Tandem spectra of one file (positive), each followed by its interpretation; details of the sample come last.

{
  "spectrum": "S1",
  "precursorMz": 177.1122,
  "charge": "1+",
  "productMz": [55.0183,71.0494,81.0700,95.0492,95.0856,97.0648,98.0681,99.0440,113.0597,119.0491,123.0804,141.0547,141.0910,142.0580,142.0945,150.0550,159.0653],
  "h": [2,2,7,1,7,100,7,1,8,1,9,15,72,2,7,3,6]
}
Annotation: Likely formula C8H16O4 ([M+H]+, ion C8H17O4+). Retention 0.7 min.
Fragment ions: 141.0910: C8H13O2+ (2 H2O lost); 113.0597: C6H9O2+ (C2H8O2 lost); 97.0648: C6H9O+ (C2H8O3 lost); 95.0856: C7H11+ (CH6O4 lost); 81.0700: C6H9+ (C2H8O4 lost)
Candidates for C8H16O4 [M+H]+, with the chance of each: CC(O)C1(O)CCC(O)OC1C (in silico) (8%); 2,3-Dihydropyrenophorolic acid, CC(O)CCC(O)CCC(=O)O (4%); not listed (88%)

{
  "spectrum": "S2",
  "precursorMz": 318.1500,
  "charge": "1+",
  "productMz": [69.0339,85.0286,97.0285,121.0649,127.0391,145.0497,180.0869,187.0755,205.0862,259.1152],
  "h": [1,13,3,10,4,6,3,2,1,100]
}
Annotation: Unknown. Retention 0.6 min.

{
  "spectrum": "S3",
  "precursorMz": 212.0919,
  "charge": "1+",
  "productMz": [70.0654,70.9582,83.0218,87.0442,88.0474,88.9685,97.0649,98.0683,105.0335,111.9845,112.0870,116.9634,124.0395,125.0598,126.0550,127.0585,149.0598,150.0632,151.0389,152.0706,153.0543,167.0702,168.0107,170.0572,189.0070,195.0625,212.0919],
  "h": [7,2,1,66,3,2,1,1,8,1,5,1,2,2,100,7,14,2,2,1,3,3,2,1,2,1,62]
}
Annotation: The ion is C10H14NO4+. Retention 0.5 min.
Fragment ions: 212.0919: C10H14NO4+ (precursor); 149.0598: C9H9O2+ (CH5NO2 lost); 126.0550: C6H8NO2+ (C4H6O2 lost); 105.0335: C7H5O+ (C3H9NO3 lost); 87.0442: C4H7O2+ (C6H7NO2 lost); 70.0654: C4H8N+ (C6H6O4 lost)
Candidates for C10H13NO4 [M+H]+, with the chance of each: 4-(3-hydroxy-2-methyl-4-oxo-1-pyridinyl)butanoic acid, Cc1c(O)c(=O)ccn1CCCC(=O)O (27%); not listed (73%)

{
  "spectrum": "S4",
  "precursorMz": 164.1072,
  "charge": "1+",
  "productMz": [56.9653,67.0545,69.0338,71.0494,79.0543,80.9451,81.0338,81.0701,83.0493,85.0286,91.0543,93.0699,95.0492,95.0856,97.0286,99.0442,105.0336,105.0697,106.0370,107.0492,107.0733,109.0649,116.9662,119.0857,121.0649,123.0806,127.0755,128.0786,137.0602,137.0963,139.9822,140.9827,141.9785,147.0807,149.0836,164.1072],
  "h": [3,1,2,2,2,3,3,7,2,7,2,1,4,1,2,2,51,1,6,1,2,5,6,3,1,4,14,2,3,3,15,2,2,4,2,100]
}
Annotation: The ion is C10H14NO+. Retention 0.4 min.
Fragment ions: 164.1072: C10H14NO+ (precursor); 147.0807: C10H11O+ (NH3 lost); 137.0963: C9H13O+ (HCN lost); 119.0857: C9H11+ (CH3NO lost); 109.0649: C7H9O+ (C3H5N lost); 105.0336: C7H5O+ (C3H9N lost); 95.0492: C6H7O+ (C4H7N lost); 91.0543: C7H7+ (C3H7NO lost); 81.0701: C6H9+ (C4H5NO lost); 81.0338: C5H5O+ (C5H9N lost)

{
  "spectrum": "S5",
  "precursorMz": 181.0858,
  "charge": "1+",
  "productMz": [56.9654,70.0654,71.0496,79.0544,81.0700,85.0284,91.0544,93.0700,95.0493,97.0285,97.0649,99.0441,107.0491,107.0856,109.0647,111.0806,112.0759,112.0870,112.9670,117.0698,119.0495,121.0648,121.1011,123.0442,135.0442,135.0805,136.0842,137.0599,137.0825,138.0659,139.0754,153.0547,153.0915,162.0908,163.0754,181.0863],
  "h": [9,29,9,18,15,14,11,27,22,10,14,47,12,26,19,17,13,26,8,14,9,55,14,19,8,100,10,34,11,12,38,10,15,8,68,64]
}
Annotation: Formula only (level 4): ion C10H13O3+; adduct uncertain. Retention 0.6 min.
Fragment ions: 181.0863: C10H13O3+ (precursor); 163.0754: C10H11O2+ (H2O lost); 153.0915: C9H13O2+ (CO lost); 153.0547: C8H9O3+ (C2H4 lost); 139.0754: C8H11O2+ (C2H2O lost); 137.0599: C8H9O2+ (C2H4O lost); 135.0805: C9H11O+ (CH2O2 lost); 135.0442: C8H7O2+ (C2H6O lost); 123.0442: C7H7O2+ (C3H6O lost); 121.0648: C8H9O+ (C2H4O2 lost); 119.0495: C8H7O+ (C2H6O2 lost); 117.0698: C9H9+ (CH2O2 + H2O lost); 111.0806: C7H11O+ (C3H2O2 lost); 109.0647: C7H9O+ (C3H4O2 lost); 107.0856: C8H11+ (C2H2O3 lost); 107.0491: C7H7O+ (C3H6O2 lost); 99.0441: C5H7O2+ (C5H6O lost); 97.0649: C6H9O+ (C4H4O2 lost); 97.0285: C5H5O2+ (C5H8O lost); 95.0493: C6H7O+ (C4H6O2 lost); 93.0700: C7H9+ (C3H4O3 lost); 91.0544: C7H7+ (C3H6O3 lost); 85.0284: C4H5O2+ (C6H8O lost); 81.0700: C6H9+ (C4H4O3 lost); 79.0544: C6H7+ (C4H6O3 lost); 71.0496: C4H7O+ (C6H6O2 lost)

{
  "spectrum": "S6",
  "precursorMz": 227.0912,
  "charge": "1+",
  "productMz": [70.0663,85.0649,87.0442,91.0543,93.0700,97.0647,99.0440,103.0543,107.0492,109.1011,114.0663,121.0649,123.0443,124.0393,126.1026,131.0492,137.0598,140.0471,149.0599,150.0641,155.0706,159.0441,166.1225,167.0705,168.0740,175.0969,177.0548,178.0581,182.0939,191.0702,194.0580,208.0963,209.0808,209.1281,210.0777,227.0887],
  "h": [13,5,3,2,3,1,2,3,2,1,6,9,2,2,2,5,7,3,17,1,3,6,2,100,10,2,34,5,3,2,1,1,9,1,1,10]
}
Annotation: Level 4: C11H15O5+. Retention 0.5 min.
Fragment ions: 209.0808: C11H13O4+ (H2O lost); 177.0548: C10H9O3+ (CH6O2 lost); 167.0705: C9H11O3+ (C2H4O2 lost); 159.0441: C10H7O2+ (CH8O3 lost); 149.0599: C9H9O2+ (C2H6O3 lost); 137.0598: C8H9O2+ (C3H6O3 lost); 131.0492: C9H7O+ (C2H8O4 lost); 121.0649: C8H9O+ (C3H6O4 lost); 85.0649: C5H9O+ (C6H6O4 lost)

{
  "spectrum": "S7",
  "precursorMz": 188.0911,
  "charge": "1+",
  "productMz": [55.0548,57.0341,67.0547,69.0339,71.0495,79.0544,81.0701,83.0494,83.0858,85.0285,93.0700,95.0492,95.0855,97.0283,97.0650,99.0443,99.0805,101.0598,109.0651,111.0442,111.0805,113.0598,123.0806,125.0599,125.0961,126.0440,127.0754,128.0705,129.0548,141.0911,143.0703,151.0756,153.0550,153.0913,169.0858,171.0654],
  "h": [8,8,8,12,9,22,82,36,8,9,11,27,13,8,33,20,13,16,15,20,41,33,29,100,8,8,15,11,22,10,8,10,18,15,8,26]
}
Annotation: The ion is C8H14NO4+. Retention 0.6 min.
Fragment ions: 171.0654: C8H11O4+ (NH3 lost); 153.0550: C8H9O3+ (H2O + NH3 lost); 143.0703: C7H11O3+ (CH3NO lost); 129.0548: C6H9O3+ (C2H5NO lost); 128.0705: C6H10NO2+ (C2H4O2 lost); 127.0754: C7H11O2+ (CH3NO2 lost); 125.0599: C7H9O2+ (CH5NO2 lost); 113.0598: C6H9O2+ (C2H5NO2 lost); 111.0805: C7H11O+ (CH3NO3 lost); 111.0442: C6H7O2+ (C2H7NO2 lost); 109.0651: C7H9O+ (CH5NO3 lost); 101.0598: C5H9O2+ (C3H5NO2 lost); 99.0805: C6H11O+ (C2H3NO3 lost); 99.0443: C5H7O2+ (C3H7NO2 lost); 97.0650: C6H9O+ (C2H5NO3 lost); 97.0283: C5H5O2+ (C3H9NO2 lost); 95.0855: C7H11+ (CH3NO4 lost); 95.0492: C6H7O+ (C2H7NO3 lost); 93.0700: C7H9+ (CH5NO4 lost); 85.0285: C4H5O2+ (C4H9NO2 lost); 83.0858: C6H11+ (C2H3NO4 lost); 83.0494: C5H7O+ (C3H7NO3 lost); 81.0701: C6H9+ (C2H5NO4 lost); 79.0544: C6H7+ (C2H7NO4 lost); 71.0495: C4H7O+ (C4H7NO3 lost); 69.0339: C4H5O+ (C4H9NO3 lost); 67.0547: C5H7+ (C3H7NO4 lost); 57.0341: C3H5O+ (C5H9NO3 lost); 55.0548: C4H7+ (C4H7NO4 lost)

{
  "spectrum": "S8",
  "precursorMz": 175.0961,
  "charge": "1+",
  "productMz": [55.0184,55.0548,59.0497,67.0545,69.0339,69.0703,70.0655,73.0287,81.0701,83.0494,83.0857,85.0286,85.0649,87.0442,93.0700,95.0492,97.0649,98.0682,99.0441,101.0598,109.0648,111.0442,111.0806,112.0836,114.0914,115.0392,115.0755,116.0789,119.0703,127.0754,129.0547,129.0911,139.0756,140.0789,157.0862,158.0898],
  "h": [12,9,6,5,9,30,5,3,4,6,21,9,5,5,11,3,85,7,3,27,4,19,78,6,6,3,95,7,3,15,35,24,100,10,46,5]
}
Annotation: Likely formula C8H14O4 ([M+H]+, ion C8H15O4+). Retention 0.5 min.
Fragment ions: 157.0862: C8H13O3+ (H2O lost); 139.0756: C8H11O2+ (2 H2O lost); 129.0911: C7H13O2+ (CH2O2 lost); 129.0547: C6H9O3+ (C2H6O lost); 127.0754: C7H11O2+ (CH4O2 lost); 115.0755: C6H11O2+ (C2H4O2 lost); 111.0806: C7H11O+ (CH2O2 + H2O lost); 111.0442: C6H7O2+ (C2H8O2 lost); 109.0648: C7H9O+ (CH6O3 lost); 101.0598: C5H9O2+ (C3H6O2 lost); 97.0649: C6H9O+ (C2H6O3 lost); 93.0700: C7H9+ (CH6O4 lost); 87.0442: C4H7O2+ (C4H8O2 lost); 85.0649: C5H9O+ (C3H6O3 lost); 85.0286: C4H5O2+ (C4H10O2 lost); 83.0857: C6H11+ (C2H4O4 lost); 83.0494: C5H7O+ (C3H8O3 lost); 81.0701: C6H9+ (C2H6O4 lost); 69.0703: C5H9+ (C3H6O4 lost); 69.0339: C4H5O+ (C4H10O3 lost); 67.0545: C5H7+ (C3H8O4 lost); 59.0497: C3H7O+ (C5H8O3 lost); 55.0548: C4H7+ (C4H8O4 lost); 55.0184: C3H3O+ (C5H12O3 lost)

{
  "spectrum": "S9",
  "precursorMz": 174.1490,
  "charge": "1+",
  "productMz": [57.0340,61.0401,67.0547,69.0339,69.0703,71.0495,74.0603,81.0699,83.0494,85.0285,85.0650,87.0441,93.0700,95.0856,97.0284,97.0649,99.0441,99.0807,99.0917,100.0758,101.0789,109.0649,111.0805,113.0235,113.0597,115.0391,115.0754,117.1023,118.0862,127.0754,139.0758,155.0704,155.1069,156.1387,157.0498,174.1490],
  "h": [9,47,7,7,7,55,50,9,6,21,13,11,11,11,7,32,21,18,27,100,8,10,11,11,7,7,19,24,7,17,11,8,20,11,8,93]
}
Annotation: The ion is C9H20NO2+. Retention 0.6 min.
Fragment ions: 174.1490: C9H20NO2+ (precursor); 156.1387: C9H18NO+ (H2O lost); 115.0754: C6H11O2+ (C3H9N lost); 111.0805: C7H11O+ (C2H9NO lost); 99.0807: C6H11O+ (C3H9NO lost); 97.0649: C6H9O+ (C3H11NO lost); 95.0856: C7H11+ (C2H9NO2 lost); 93.0700: C7H9+ (C2H11NO2 lost); 87.0441: C4H7O2+ (C5H13N lost); 85.0650: C5H9O+ (C4H11NO lost); 85.0285: C4H5O2+ (C5H15N lost); 83.0494: C5H7O+ (C4H13NO lost); 81.0699: C6H9+ (C3H11NO2 lost); 71.0495: C4H7O+ (C5H13NO lost); 69.0703: C5H9+ (C4H11NO2 lost); 69.0339: C4H5O+ (C5H15NO lost); 67.0547: C5H7+ (C4H13NO2 lost); 57.0340: C3H5O+ (C6H15NO lost)

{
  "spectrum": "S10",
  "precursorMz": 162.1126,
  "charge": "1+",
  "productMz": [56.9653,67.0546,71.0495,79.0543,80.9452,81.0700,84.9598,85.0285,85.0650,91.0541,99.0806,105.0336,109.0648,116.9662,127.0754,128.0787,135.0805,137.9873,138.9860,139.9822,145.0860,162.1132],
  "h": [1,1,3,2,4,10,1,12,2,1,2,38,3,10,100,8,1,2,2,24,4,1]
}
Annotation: Likely formula C7H12O3 ([M+NH4]+, ion C7H16NO3+). Retention 0.6 min.
Fragment ions: 162.1132: C7H16NO3+ (precursor); 145.0860: C7H13O3+ (NH3 lost); 127.0754: C7H11O2+ (H2O + NH3 lost); 85.0285: C4H5O2+ (C3H11NO lost); 81.0700: C6H9+ (CH7NO3 lost)

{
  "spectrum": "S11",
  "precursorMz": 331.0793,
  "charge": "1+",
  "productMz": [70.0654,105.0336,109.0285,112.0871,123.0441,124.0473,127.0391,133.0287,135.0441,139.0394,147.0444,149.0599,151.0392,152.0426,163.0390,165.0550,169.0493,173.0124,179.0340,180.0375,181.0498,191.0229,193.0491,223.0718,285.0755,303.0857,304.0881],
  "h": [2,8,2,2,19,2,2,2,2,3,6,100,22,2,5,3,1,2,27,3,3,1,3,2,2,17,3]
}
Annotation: Not annotated. Retention 0.5 min.

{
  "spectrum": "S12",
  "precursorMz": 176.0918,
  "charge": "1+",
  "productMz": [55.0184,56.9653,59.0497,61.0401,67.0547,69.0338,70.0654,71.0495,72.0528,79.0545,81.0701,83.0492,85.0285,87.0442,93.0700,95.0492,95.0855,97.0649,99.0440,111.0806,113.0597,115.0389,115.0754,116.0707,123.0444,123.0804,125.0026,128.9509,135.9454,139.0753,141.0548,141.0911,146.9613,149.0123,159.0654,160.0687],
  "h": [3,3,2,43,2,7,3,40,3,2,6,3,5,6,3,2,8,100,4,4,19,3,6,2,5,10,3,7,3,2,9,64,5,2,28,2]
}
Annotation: The ion is C7H14NO4+. Retention 0.6 min.
Fragment ions: 159.0654: C7H11O4+ (NH3 lost); 141.0548: C7H9O3+ (H2O + NH3 lost); 123.0444: C7H7O2+ (2 H2O + NH3 lost); 115.0754: C6H11O2+ (CH3NO2 lost); 113.0597: C6H9O2+ (CH5NO2 lost); 97.0649: C6H9O+ (CH5NO3 lost); 87.0442: C4H7O2+ (C3H7NO2 lost); 85.0285: C4H5O2+ (C3H9NO2 lost); 81.0701: C6H9+ (CH5NO4 lost); 71.0495: C4H7O+ (C3H7NO3 lost); 69.0338: C4H5O+ (C3H9NO3 lost)

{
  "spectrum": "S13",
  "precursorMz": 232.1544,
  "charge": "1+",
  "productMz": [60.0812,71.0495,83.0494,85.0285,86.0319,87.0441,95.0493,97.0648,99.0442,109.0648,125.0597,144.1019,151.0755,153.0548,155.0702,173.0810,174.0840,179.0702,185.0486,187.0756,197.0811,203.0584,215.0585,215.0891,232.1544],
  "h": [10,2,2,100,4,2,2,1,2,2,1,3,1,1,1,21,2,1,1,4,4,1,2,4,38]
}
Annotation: C11H21NO4, seen as [M+H]+: CAR 4:0. Branching and the place of the chain on the backbone are not determined. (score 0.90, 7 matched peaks). Retention 0.6 min.
Fragment ions: 232.1544: C11H22NO4+ (precursor); 173.0810: C8H13O4+ (C3H9N lost); 144.1019: C7H14NO2+ (C4H8O2 lost); 85.0285: C4H5O2+ (C7H17NO2 lost); 71.0495: C4H7O+ (C7H15NO3 lost); 60.0812: C3H10N+ (C8H12O4 lost)

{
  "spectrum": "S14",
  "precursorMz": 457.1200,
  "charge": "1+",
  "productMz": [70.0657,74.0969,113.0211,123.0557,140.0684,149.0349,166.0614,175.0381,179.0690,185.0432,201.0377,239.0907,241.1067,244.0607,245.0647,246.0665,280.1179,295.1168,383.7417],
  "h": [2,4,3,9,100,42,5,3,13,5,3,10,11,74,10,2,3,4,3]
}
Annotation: Unassigned. Retention 0.6 min.

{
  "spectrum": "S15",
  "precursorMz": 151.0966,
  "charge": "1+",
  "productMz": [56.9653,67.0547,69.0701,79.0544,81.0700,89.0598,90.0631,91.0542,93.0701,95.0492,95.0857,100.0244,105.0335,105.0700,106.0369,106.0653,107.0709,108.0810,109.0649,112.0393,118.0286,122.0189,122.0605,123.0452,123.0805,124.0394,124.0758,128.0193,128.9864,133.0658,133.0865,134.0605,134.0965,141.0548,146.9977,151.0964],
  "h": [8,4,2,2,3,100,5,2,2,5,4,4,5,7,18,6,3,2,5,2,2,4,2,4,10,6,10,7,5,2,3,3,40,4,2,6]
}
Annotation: Likely formula C6H14O4 ([M+H]+, ion C6H15O4+). Class: Organooxygen compounds. Retention 0.4 min.
Fragment ions: 151.0964: C6H15O4+ (precursor); 89.0598: C4H9O2+ (C2H6O2 lost)
Candidates for C6H14O4 [M+H]+, with the chance of each: Triethylene glycol, OCCOCCOCCO (49%); not listed (51%)

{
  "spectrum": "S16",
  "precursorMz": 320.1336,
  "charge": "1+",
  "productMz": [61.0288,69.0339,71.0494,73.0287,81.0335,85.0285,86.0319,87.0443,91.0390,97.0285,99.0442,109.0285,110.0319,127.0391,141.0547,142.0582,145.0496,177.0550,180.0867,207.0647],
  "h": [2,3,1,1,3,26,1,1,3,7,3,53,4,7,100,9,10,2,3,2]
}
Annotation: The ion is C13H22NO8+. Class: Organooxygen compounds. Retention 0.5 min.
Fragment ions: 145.0496: C6H9O4+ (C7H13NO4 lost); 141.0547: C7H9O3+ (C6H13NO5 lost); 127.0391: C6H7O3+ (C7H15NO5 lost); 109.0285: C6H5O2+; 97.0285: C5H5O2+; 85.0285: C4H5O2+

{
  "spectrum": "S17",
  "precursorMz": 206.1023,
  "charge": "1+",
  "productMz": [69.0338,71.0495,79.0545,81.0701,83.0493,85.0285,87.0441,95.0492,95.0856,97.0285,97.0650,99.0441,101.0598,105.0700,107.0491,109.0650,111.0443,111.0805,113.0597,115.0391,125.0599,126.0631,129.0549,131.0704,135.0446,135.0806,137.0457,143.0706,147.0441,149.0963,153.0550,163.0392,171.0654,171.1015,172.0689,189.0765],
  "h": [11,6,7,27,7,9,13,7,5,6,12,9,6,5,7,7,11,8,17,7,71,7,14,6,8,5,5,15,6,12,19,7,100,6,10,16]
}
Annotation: Likely formula C8H12O5 ([M+NH4]+, ion C8H16NO5+). Retention 0.5 min.
Fragment ions: 189.0765: C8H13O5+ (NH3 lost); 171.0654: C8H11O4+ (H2O + NH3 lost); 153.0550: C8H9O3+ (2 H2O + NH3 lost); 143.0706: C7H11O3+ (CH5NO2 lost); 135.0446: C8H7O2+ (H9NO3 lost); 131.0704: C6H11O3+ (C2H5NO2 lost); 129.0549: C6H9O3+ (C2H7NO2 lost); 125.0599: C7H9O2+ (CH7NO3 lost); 115.0391: C5H7O3+ (C3H9NO2 lost); 113.0597: C6H9O2+ (C2H7NO3 lost); 111.0805: C7H11O+ (CH5NO4 lost); 111.0443: C6H7O2+ (C2H9NO3 lost); 109.0650: C7H9O+ (CH7NO4 lost); 107.0491: C7H7O+ (CH9NO4 lost); 101.0598: C5H9O2+ (C3H7NO3 lost); 99.0441: C5H7O2+ (C3H9NO3 lost); 97.0650: C6H9O+ (C2H7NO4 lost); 97.0285: C5H5O2+ (C3H11NO3 lost); 95.0856: C7H11+ (CH5NO5 lost); 95.0492: C6H7O+ (C2H9NO4 lost); 87.0441: C4H7O2+ (C4H9NO3 lost); 85.0285: C4H5O2+ (C4H11NO3 lost); 83.0493: C5H7O+ (C3H9NO4 lost); 81.0701: C6H9+ (C2H7NO5 lost); 79.0545: C6H7+ (C2H9NO5 lost); 71.0495: C4H7O+ (C4H9NO4 lost); 69.0338: C4H5O+ (C4H11NO4 lost)

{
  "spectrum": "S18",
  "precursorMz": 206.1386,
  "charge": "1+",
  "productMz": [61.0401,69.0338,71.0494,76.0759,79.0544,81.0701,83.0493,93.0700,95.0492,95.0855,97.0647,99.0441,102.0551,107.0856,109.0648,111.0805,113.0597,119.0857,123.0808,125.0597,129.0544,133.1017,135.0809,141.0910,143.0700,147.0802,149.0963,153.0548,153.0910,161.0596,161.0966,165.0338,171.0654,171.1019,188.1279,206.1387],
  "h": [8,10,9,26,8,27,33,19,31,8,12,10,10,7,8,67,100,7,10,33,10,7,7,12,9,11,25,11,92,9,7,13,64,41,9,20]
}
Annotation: Best ion formula, uncertain: C9H20NO4+. Retention 0.6 min.
Fragment ions: 206.1387: C9H20NO4+ (precursor); 188.1279: C9H18NO3+ (H2O lost); 171.1019: C9H15O3+ (H2O + NH3 lost); 153.0910: C9H13O2+ (2 H2O + NH3 lost); 143.0700: C7H11O3+ (C2H9NO lost); 141.0910: C8H13O2+ (CH7NO2 lost); 135.0809: C9H11O+ (H9NO3 lost); 129.0544: C6H9O3+ (C3H11NO lost); 125.0597: C7H9O2+ (C2H11NO2 lost); 113.0597: C6H9O2+ (C3H11NO2 lost); 111.0805: C7H11O+ (C2H9NO3 lost); 109.0648: C7H9O+ (C2H11NO3 lost); 107.0856: C8H11+ (CH9NO4 lost); 99.0441: C5H7O2+ (C4H13NO2 lost); 97.0647: C6H9O+ (C3H11NO3 lost); 95.0855: C7H11+ (C2H9NO4 lost); 95.0492: C6H7O+ (C3H13NO3 lost); 93.0700: C7H9+ (C2H11NO4 lost); 83.0493: C5H7O+ (C4H13NO3 lost); 81.0701: C6H9+ (C3H11NO4 lost); 79.0544: C6H7+ (C3H13NO4 lost); 71.0494: C4H7O+ (C5H13NO3 lost); 69.0338: C4H5O+ (C5H15NO3 lost)

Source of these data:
Sample origin: Homo sapiens
MS platform: Q Exactive
Material: oral cavity swab
Method: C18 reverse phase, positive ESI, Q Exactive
Time: day 1
Extract: ethanol-water (9:1)
